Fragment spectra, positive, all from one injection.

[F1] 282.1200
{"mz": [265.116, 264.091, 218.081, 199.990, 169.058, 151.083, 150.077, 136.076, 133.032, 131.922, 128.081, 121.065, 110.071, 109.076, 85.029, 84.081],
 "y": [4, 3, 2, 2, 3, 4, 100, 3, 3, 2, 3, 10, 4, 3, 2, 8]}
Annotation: Ion formula C11H16N5O4+; adduct and structure open. Likely class: Purine nucleosides. tR 0.3 min.
Assigned peaks: m/z 150.077 C6H8N5+ | m/z 121.065 C8H9O+ | m/z 84.081 C5H10N+

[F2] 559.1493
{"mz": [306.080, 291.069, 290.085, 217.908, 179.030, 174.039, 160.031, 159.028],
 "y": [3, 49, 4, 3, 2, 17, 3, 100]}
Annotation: Ion formula C20H24N8NaO10+; adduct and structure open. Likely class: Purine nucleosides. tR 0.4 min.
Ranked candidates for C10H12N4O5 [2M+Na]+: 30% Inosine, O=c1nc[nH]c2c1ncn2C1OC(CO)C(O)C1O | 70% something else

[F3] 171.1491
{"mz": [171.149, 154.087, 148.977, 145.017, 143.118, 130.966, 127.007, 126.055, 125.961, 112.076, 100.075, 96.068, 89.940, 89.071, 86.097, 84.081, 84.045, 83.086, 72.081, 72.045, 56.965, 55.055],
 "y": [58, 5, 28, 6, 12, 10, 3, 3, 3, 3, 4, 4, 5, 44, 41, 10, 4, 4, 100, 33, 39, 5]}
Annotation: Likely formula C9H18N2O ([M+H]+, ion C9H19N2O+). tR 0.5 min.
Assigned peaks: m/z 171.149 C9H19N2O+ (precursor) | m/z 143.118 C7H15N2O+ | m/z 89.071 C3H9N2O+ | m/z 86.097 C5H12N+ | m/z 84.081 C5H10N+ | m/z 84.045 C4H6NO+ | m/z 83.086 C6H11+ | m/z 72.081 C4H10N+ | m/z 72.045 C3H6NO+ | m/z 55.055 C4H7+

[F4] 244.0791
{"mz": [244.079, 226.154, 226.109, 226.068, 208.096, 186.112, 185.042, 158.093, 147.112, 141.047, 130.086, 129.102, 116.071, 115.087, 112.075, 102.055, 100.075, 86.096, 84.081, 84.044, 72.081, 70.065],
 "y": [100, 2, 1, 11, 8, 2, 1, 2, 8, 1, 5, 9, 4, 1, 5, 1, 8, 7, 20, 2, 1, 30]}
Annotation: Ion formula C8H15NNaO6+; adduct and structure open. Another ion of the same compound would help confirm this. tR 0.5 min.
Assigned peaks: m/z 244.079 C8H15NNaO6+ (precursor) | m/z 226.068 C8H13NNaO5+ | m/z 185.042 C6H10NaO5+ | m/z 130.086 C6H12NO2+ | m/z 116.071 C5H10NO2+ | m/z 112.075 C6H10NO+ | m/z 102.055 C4H8NO2+ | m/z 100.075 C5H10NO+ | m/z 86.096 C5H12N+ | m/z 84.081 C5H10N+ | m/z 84.044 C4H6NO+ | m/z 72.081 C4H10N+ | m/z 70.065 C4H8N+

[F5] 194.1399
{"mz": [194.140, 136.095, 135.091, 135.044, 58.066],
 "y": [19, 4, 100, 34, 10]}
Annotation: Likely formula C9H15N5 ([M+H]+, ion C9H16N5+). tR 0.6 min.
Assigned peaks: m/z 194.140 C9H16N5+ (precursor) | m/z 135.091 C8H11N2+ | m/z 58.066 C3H8N+

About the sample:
Species: Rattus norvegicus
MS platform: Q Exactive
Run details: extract: 50% MeOH; method: C18 reverse phase, positive mode, Q Exactive; material: cecum; setting: site NY
Data set: CMI - SEED - Cecum Metabolomics
